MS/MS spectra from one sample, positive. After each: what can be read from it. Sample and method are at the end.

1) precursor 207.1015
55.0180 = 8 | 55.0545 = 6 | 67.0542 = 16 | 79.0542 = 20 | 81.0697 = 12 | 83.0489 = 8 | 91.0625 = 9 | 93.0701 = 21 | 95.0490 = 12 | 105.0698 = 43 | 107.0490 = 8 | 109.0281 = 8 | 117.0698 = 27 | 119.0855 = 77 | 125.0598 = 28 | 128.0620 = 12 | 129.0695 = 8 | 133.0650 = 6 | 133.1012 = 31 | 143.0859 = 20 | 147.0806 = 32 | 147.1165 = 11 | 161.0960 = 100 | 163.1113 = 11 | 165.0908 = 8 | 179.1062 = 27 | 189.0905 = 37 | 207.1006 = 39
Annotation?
The ion is C12H15O3+. Confidence 1.00. Elutes at 4.2 min.
Peak assignments: 207.1006: C12H15O3+ (precursor); 189.0905: C12H13O2+; 179.1062: C11H15O2+; 165.0908: C10H13O2+; 163.1113: C11H15O+; 161.0960: C11H13O+; 147.0806: C10H11O+; 143.0859: C11H11+; 133.1012: C10H13+; 133.0650: C9H9O+; 129.0695: C10H9+; 128.0620: C10H8+•; 125.0598: C7H9O2+; 119.0855: C9H11+; 117.0698: C9H9+; 109.0281: C6H5O2+; 107.0490: C7H7O+; 105.0698: C8H9+; 95.0490: C6H7O+; 93.0701: C7H9+; 83.0489: C5H7O+; 81.0697: C6H9+; 79.0542: C6H7+; 67.0542: C5H7+; 55.0545: C4H7+; 55.0180: C3H3O+

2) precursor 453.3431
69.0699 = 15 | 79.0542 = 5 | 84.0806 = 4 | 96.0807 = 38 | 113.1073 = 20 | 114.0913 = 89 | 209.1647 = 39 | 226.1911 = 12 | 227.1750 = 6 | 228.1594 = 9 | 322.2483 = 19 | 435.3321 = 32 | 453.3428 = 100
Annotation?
The ion is C24H45N4O4+. Class: Lactams. Confidence 0.99. Elutes at 4.2 min.
Peak assignments: 453.3428: C24H45N4O4+ (precursor); 435.3321: C24H43N4O3+; 322.2483: C18H32N3O2+; 228.1594: C12H22NO3+; 227.1750: C12H23N2O2+; 226.1911: C12H24N3O+; 209.1647: C12H21N2O+; 114.0913: C6H12NO+; 113.1073: C6H13N2+; 96.0807: C6H10N+; 84.0806: C5H10N+; 79.0542: C6H7+; 69.0699: C5H9+

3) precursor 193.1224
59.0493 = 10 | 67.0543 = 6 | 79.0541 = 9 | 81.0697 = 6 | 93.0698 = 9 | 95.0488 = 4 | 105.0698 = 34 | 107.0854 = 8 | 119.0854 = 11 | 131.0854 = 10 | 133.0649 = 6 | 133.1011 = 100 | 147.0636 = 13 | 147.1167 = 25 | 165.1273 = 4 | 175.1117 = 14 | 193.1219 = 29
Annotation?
The ion is C12H17O2+. Confidence 1.00. Elutes at 4.2 min.
Peak assignments: 193.1219: C12H17O2+ (precursor); 175.1117: C12H15O+; 165.1273: C11H17O+; 147.1167: C11H15+; 133.1011: C10H13+; 133.0649: C9H9O+; 131.0854: C10H11+; 119.0854: C9H11+; 107.0854: C8H11+; 105.0698: C8H9+; 95.0488: C6H7O+; 93.0698: C7H9+; 81.0697: C6H9+; 79.0541: C6H7+; 67.0543: C5H7+; 59.0493: C3H7O+

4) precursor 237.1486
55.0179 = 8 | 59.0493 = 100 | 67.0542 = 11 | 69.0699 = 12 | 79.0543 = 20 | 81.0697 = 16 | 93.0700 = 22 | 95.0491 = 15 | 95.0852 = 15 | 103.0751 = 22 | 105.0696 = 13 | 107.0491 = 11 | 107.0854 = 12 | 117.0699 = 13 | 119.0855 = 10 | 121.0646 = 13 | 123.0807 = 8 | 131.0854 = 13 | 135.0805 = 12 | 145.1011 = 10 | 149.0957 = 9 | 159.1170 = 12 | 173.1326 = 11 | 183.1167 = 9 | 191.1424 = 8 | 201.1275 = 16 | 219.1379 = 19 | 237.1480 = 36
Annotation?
The ion is C14H21O3+. Confidence 1.00. Elutes at 4.3 min.
Peak assignments: 237.1480: C14H21O3+ (precursor); 219.1379: C14H19O2+; 201.1275: C14H17O+; 191.1424: C13H19O+; 183.1167: C14H15+; 173.1326: C13H17+; 159.1170: C12H15+; 149.0957: C10H13O+; 145.1011: C11H13+; 135.0805: C9H11O+; 131.0854: C10H11+; 123.0807: C8H11O+; 121.0646: C8H9O+; 119.0855: C9H11+; 117.0699: C9H9+; 107.0854: C8H11+; 107.0491: C7H7O+; 105.0696: C8H9+; 103.0751: C5H11O2+; 95.0852: C7H11+; 95.0491: C6H7O+; 93.0700: C7H9+; 81.0697: C6H9+; 79.0543: C6H7+; 69.0699: C5H9+; 67.0542: C5H7+; 59.0493: C3H7O+; 55.0179: C3H3O+

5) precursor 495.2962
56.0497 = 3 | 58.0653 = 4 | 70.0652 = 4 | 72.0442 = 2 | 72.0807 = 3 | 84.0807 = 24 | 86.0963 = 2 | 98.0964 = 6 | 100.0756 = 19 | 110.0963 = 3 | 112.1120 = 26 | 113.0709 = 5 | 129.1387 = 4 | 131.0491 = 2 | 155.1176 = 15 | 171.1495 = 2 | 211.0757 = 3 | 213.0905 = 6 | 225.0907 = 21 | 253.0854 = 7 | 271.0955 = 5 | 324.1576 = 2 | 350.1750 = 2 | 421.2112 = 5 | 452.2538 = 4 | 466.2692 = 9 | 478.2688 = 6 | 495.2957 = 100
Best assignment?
Ion C28H39N4O4+, likely [M+H]+ of C28H38N4O4; structure open. Confidence 0.97. Elutes at 4.3 min.
Peak assignments: 495.2957: C28H39N4O4+ (precursor); 478.2688: C28H36N3O4+; 466.2692: C27H36N3O4+; 452.2538: C26H34N3O4+; 421.2112: C25H29N2O4+; 350.1750: C22H24NO3+; 271.0955: C16H15O4+; 253.0854: C16H13O3+; 225.0907: C15H13O2+; 213.0905: C14H13O2+; 211.0757: C14H11O2+; 171.1495: C9H19N2O+; 155.1176: C8H15N2O+; 131.0491: C9H7O+; 129.1387: C7H17N2+; 113.0709: C5H9N2O+; 112.1120: C7H14N+; 110.0963: C7H12N+; 100.0756: C5H10NO+; 98.0964: C6H12N+; 86.0963: C5H12N+; 84.0807: C5H10N+; 72.0807: C4H10N+; 72.0442: C3H6NO+; 70.0652: C4H8N+; 58.0653: C3H8N+; 56.0497: C3H6N+
Structure candidates for C28H38N4O4 [M+H]+, most likely first: O=C1CC2NCCCNCCCCN(CCCN1)C(=O)CCc1ccc(O)c(c1)Oc1ccc2cc1 (in silico), p=17%; O=C1CC2NCCCNCCCCN(CCCN1)C(=O)C(Cc1ccc(O)cc1)c1cc2ccc1O (in silico), p=3%; other, p=80%

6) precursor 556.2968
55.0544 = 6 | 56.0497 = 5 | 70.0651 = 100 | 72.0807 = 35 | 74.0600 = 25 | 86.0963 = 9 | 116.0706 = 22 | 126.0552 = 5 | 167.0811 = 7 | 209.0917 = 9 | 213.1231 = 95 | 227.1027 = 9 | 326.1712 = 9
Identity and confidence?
Ion C25H42N5O9+, likely [M+H]+ of C25H41N5O9; structure open. Confidence 0.99. Elutes at 4.3 min.
Peak assignments: 326.1712: C15H24N3O5+; 227.1027: C10H15N2O4+; 213.1231: C10H17N2O3+; 209.0917: C10H13N2O3+; 167.0811: C8H11N2O2+; 126.0552: C6H8NO2+; 116.0706: C5H10NO2+; 86.0963: C5H12N+; 74.0600: C3H8NO+; 72.0807: C4H10N+; 70.0651: C4H8N+; 56.0497: C3H6N+; 55.0544: C4H7+
Structure candidates for C25H41N5O9 [M+H]+, most likely first: CC(=O)NC(C(=O)NC(C(=O)NC(C(=O)N1CCCC1C(=O)N1CCCC1C(=O)O)C(C)C)C(C)O)C(C)O (in silico), p=20%; other, p=80%

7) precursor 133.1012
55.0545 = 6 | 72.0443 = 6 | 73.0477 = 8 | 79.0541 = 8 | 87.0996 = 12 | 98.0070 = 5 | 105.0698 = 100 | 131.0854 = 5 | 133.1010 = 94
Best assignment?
The ion is C10H13+. May be an in-source fragment. Confidence 1.00. Elutes at 4.3 min.
Peak assignments: 133.1010: C10H13+ (precursor); 105.0698: C8H9+; 79.0541: C6H7+; 55.0545: C4H7+

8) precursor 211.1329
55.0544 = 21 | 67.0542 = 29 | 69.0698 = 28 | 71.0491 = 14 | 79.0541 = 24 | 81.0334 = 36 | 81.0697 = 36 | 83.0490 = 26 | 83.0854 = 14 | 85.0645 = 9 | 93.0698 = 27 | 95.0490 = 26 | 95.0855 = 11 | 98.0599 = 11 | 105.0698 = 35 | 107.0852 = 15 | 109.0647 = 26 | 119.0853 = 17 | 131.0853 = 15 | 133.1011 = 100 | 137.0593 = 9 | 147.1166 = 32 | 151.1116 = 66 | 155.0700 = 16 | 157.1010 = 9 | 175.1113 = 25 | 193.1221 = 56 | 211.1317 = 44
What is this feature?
Putatively Jasmonic acid (C12H18O3, [M+H]+): C1(=O)CCC(CC(=O)O)C1CC=CCC. Elutes at 4.3 min.
Peak assignments: 211.1317: C12H19O3+ (precursor); 193.1221: C12H17O2+; 175.1113: C12H15O+; 157.1010: C12H13+; 155.0700: C8H11O3+; 151.1116: C10H15O+; 147.1166: C11H15+; 137.0593: C8H9O2+; 133.1011: C10H13+; 131.0853: C10H11+; 119.0853: C9H11+; 109.0647: C7H9O+; 107.0852: C8H11+; 105.0698: C8H9+; 95.0855: C7H11+; 95.0490: C6H7O+; 93.0698: C7H9+; 85.0645: C5H9O+; 83.0854: C6H11+; 83.0490: C5H7O+; 81.0697: C6H9+; 79.0541: C6H7+; 71.0491: C4H7O+; 69.0698: C5H9+; 67.0542: C5H7+; 55.0544: C4H7+

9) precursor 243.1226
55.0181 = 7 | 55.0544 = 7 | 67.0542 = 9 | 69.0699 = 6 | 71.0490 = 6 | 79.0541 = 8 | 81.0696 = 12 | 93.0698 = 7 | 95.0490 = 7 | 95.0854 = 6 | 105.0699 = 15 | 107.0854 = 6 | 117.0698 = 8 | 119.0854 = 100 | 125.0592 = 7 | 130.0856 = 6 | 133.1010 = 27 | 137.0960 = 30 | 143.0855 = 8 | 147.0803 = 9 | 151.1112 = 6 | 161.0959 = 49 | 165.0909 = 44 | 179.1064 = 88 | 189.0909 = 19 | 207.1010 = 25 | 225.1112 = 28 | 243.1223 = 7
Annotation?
The ion is C12H19O5+. Confidence 1.00. Elutes at 4.3 min.
Peak assignments: 243.1223: C12H19O5+ (precursor); 225.1112: C12H17O4+; 207.1010: C12H15O3+; 189.0909: C12H13O2+; 179.1064: C11H15O2+; 165.0909: C10H13O2+; 161.0959: C11H13O+; 151.1112: C10H15O+; 147.0803: C10H11O+; 143.0855: C11H11+; 137.0960: C9H13O+; 133.1010: C10H13+; 125.0592: C7H9O2+; 119.0854: C9H11+; 117.0698: C9H9+; 107.0854: C8H11+; 105.0699: C8H9+; 95.0854: C7H11+; 95.0490: C6H7O+; 93.0698: C7H9+; 81.0696: C6H9+; 79.0541: C6H7+; 71.0490: C4H7O+; 69.0699: C5H9+; 67.0542: C5H7+; 55.0544: C4H7+; 55.0181: C3H3O+

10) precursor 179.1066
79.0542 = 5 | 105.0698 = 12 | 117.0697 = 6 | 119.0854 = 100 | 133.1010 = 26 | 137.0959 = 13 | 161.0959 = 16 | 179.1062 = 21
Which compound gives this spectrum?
Level 3: related to the [M+H-H2O]+ ion of 3-hydroxy-4,6-nonadienoic acid, CCC=CC=CC(O)CC(=O)O, with +C2H2 (+26.0157 Da). That gives C11H15O2+. Reads as C2H2 more (two carbons and a double bond). Treat the relationship as a lead only. Co-elutes with scan 9, which gives this ion as a fragment: possibly formed in the source. Elutes at 4.3 min.
Peak assignments: 179.1062: C11H15O2+ (precursor); 161.0959: C11H13O+; 137.0959: C9H13O+; 133.1010: C10H13+; 119.0854: C9H11+; 117.0697: C9H9+; 105.0698: C8H9+; 79.0542: C6H7+

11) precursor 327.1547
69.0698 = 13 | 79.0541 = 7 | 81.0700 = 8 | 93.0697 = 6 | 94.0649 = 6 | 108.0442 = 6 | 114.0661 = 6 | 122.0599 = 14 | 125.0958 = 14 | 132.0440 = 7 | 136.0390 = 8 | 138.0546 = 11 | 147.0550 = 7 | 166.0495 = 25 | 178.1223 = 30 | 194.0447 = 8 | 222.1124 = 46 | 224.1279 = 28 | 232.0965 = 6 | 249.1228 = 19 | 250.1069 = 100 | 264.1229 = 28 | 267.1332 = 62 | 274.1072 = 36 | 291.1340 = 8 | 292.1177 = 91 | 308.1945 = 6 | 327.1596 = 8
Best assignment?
Ion C15H23N2O6+, likely [M+H]+ of C15H22N2O6; structure open. Confidence 0.85. Elutes at 4.3 min.
Peak assignments: 292.1177: C15H18NO5+; 291.1340: C15H19N2O4+; 274.1072: C15H16NO4+; 267.1332: C13H19N2O4+; 264.1229: C14H18NO4+; 250.1069: C13H16NO4+; 249.1228: C13H17N2O3+; 232.0965: C13H14NO3+; 224.1279: C12H18NO3+; 222.1124: C12H16NO3+; 194.0447: C9H8NO4+; 178.1223: C11H16NO+; 166.0495: C8H8NO3+; 147.0550: C8H7N2O+; 138.0546: C7H8NO2+; 136.0390: C7H6NO2+; 132.0440: C8H6NO+; 125.0958: C8H13O+; 122.0599: C7H8NO+; 108.0442: C6H6NO+; 94.0649: C6H8N+; 93.0697: C7H9+; 81.0700: C6H9+; 79.0541: C6H7+; 69.0698: C5H9+

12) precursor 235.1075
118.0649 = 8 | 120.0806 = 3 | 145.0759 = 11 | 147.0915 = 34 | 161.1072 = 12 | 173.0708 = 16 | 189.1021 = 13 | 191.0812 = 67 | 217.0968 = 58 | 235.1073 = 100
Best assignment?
The ion is C12H15N2O3+. Class: Diazanaphthalenes. Confidence 1.00. Elutes at 4.3 min.
Peak assignments: 235.1073: C12H15N2O3+ (precursor); 217.0968: C12H13N2O2+; 191.0812: C10H11N2O2+; 189.1021: C11H13N2O+; 173.0708: C10H9N2O+; 161.1072: C10H13N2+; 147.0915: C9H11N2+; 145.0759: C9H9N2+; 120.0806: C8H10N+; 118.0649: C8H8N+

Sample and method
Species: Mus musculus
Mass spectrometer: Q Exactive
Run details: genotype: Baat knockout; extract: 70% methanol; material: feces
Study: BAAT knockout mouse metabolome
Keywords: Mouse, bile acid, BAAT
MassIVE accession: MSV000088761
